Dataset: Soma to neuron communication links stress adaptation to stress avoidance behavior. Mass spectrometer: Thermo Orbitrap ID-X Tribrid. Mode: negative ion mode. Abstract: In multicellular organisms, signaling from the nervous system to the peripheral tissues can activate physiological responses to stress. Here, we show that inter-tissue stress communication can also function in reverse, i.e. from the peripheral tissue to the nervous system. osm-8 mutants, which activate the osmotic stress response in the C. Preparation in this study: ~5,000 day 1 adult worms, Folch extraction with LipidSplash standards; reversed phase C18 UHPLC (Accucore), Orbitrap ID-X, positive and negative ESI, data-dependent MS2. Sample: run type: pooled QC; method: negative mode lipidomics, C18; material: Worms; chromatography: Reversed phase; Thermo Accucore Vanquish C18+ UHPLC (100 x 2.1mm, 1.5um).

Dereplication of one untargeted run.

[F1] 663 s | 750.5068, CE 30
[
(140.0118 : 7) <C2H7NO4P->
(196.0384 : 9) <C5H11NO5P->
(257.2274 : 18) <C19H29->
(269.2483 : 74) <C17H33O2->
(301.2173 : 100) <C20H29O2->
(302.2214 : 6)
(303.2334 : 12) <C20H31O2->
(448.2807 : 5)
(466.2936 : 9) <C22H45NO7P->
(533.5845 : 4)
(750.5129 : 10) <C42H73NO8P- precursor>
]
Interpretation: [M-H]- of PE 17:0_20:5, C42H74NO8P (rule-based lipid annotation).

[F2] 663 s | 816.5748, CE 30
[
(180.1842 : 4)
(227.2018 : 6) <C14H27O2->
(253.2174 : 60) <C16H29O2->
(265.2164 : 27) <C17H29O2->
(267.2319 : 29)
(269.2485 : 12) <C17H33O2->
(281.2484 : 100) <C18H33O2->
(293.2498 : 7)
(295.2646 : 5) <C19H35O2->
(307.2654 : 13)
(505.1927 : 5)
(742.5391 : 40) <C41H77NO8P- loss of C3H6O2>
(743.5524 : 6)
]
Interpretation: Fragments are those of a phosphatidylcholine. Mass fits PC 34:2, C42H80NO8P, as [M+CH3COO]-.

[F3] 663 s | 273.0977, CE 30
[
(57.0344 : 35) <C3H5O->
(59.0136 : 99) <C2H3O2->
(87.0088 : 44) <C3H3O3->
(97.0657 : 24) <C6H9O->
(158.9223 : 21)
(169.0875 : 31) <C9H13O3->
(213.0768 : 100) <C10H13O5- loss of C2H4O2>
(273.0980 : 53) <C12H17O7- precursor>
]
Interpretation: Ion formula C12H17O7-; adduct and structure open. Estimated probability 0.99.

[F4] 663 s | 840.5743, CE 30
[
(255.2351 : 34)
(275.2035 : 33)
(289.2172 : 36) <C19H29O2->
(303.2322 : 100) <C20H31O2->
(766.5349 : 29)
]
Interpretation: Ion formula C46H83NO10P-; adduct and structure open. Estimated probability 0.98.

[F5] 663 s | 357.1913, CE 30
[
(59.0138 : 100) <C2H3O2->
(87.0089 : 52) <C3H3O3->
(143.0712 : 39) <C7H11O3->
(151.0701 : 29)
(354.8355 : 26)
]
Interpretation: Ion formula C18H29O7-; adduct and structure open. Estimated probability 0.91.

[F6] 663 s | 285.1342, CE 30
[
(59.0138 : 100) <C2H3O2->
(70.8787 : 29)
(87.0090 : 58) <C3H3O3->
(267.1960 : 46)
(279.2708 : 27)
]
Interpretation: Ion formula C14H21O6-; adduct and structure open. Estimated probability 0.93.

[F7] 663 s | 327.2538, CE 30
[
(59.0138 : 29) <C2H3O2->
(90.9411 : 15)
(309.2437 : 22) <C19H33O3- loss of H2O>
(327.2555 : 100) <C19H35O4- precursor>
]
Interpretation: Ion formula C19H35O4-; adduct and structure open. Estimated probability 0.99.

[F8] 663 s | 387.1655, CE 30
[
(57.0347 : 21) <C3H5O->
(59.0138 : 100) <C2H3O2->
(113.0605 : 22) <C6H9O2->
(143.0717 : 21) <C7H11O3->
]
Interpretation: Ion formula C18H27O9-; adduct and structure open. Estimated probability 0.97.

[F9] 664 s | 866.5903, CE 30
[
(168.0429 : 4) <C4H11NO4P->
(259.2429 : 7) <C19H31->
(281.2485 : 47) <C18H33O2->
(303.2329 : 100) <C20H31O2->
(304.2362 : 7)
(506.3252 : 8) <C25H49NO7P->
(792.5546 : 22) <C45H79NO8P- loss of C3H6O2>
]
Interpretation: [M+CH3COO]- of PC 18:1_20:4, C46H82NO8P (rule-based lipid annotation).

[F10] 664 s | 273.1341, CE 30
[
(59.0137 : 94) <C2H3O2->
(87.0087 : 59) <C3H3O3->
(185.0819 : 25) <C9H13O4- loss of C4H8O2>
(213.0771 : 100) <C10H13O5- loss of C3H8O>
(273.1351 : 98) <C13H21O6- precursor>
]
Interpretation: Ion formula C13H21O6-; adduct and structure open. Estimated probability 0.99.

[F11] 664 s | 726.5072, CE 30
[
(241.2167 : 33) <C15H29O2->
(255.1664 : 6)
(265.2176 : 24) <C17H29O2->
(267.2350 : 7)
(269.2517 : 6)
(277.2161 : 9)
(279.2347 : 15)
(281.2497 : 12)
(305.2488 : 100) <C20H33O2->
(438.2612 : 6)
(726.5076 : 11) <C40H73NO8P- precursor>
]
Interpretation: Ion formula probably C40H73NO8P-.

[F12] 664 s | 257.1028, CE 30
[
(50.0751 : 38)
(59.0140 : 53) <C2H3O2->
(87.0087 : 63) <C3H3O3->
(102.0902 : 34)
(137.0610 : 45) <C8H9O2->
(153.0925 : 59) <C9H13O2->
(155.0715 : 39) <C8H11O3->
(170.1932 : 34)
(195.1034 : 33) <C11H15O3- loss of CH2O3>
(257.1035 : 100) <C12H17O6- precursor>
]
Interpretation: Ion formula C12H17O6-; adduct and structure open. Estimated probability 0.96.

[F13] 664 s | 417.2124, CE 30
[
(59.0138 : 100) <C2H3O2->
(108.9733 : 12)
(113.0614 : 11) <C6H9O2->
(143.0709 : 12) <C7H11O3->
(253.3173 : 11)
(401.4448 : 11)
]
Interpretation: Ion formula C20H33O9-; adduct and structure open. Estimated probability 0.95.

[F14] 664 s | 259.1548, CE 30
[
(57.0347 : 14) <C3H5O->
(59.0138 : 46) <C2H3O2->
(82.9123 : 11)
(87.0085 : 100) <C3H3O3->
(99.0450 : 21) <C5H7O2->
(101.0245 : 13) <C4H5O3->
(212.8576 : 13)
(259.1557 : 38) <C13H23O5- precursor>
]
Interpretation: Ion formula C13H23O5-; adduct and structure open. Estimated probability 1.00.

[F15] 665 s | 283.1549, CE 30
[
(57.0346 : 83) <C3H5O->
(83.0504 : 90) <C5H7O->
(99.0449 : 100) <C5H7O2->
(123.9506 : 63)
(155.0729 : 56)
(283.1577 : 78) <C15H23O5- precursor>
]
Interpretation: Ion formula C15H23O5-; adduct and structure open. Estimated probability 0.92.

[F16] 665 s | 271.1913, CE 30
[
(57.0345 : 48) <C3H5O->
(59.0138 : 54) <C2H3O2->
(87.0091 : 49) <C3H3O3->
(200.1920 : 37)
(227.1282 : 38) <C12H19O4- loss of C3H8>
(271.1917 : 100) <C15H27O4- precursor>
]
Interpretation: Ion formula C15H27O4-; adduct and structure open. Estimated probability 0.97.

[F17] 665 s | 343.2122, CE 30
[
(59.0139 : 100) <C2H3O2->
(113.0605 : 37) <C6H9O2->
(139.9697 : 36)
(273.1791 : 33)
]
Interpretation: Ion formula C18H31O6-; adduct and structure open. Estimated probability 0.94.

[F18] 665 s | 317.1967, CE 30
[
(57.0346 : 28) <C3H5O->
(59.0137 : 100) <C2H3O2->
(87.0090 : 37) <C3H3O3->
(99.0453 : 46) <C5H7O2->
(144.1861 : 16)
(317.1998 : 31) <C16H29O6- precursor>
]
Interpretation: Ion formula C16H29O6-; adduct and structure open. Estimated probability 0.98.
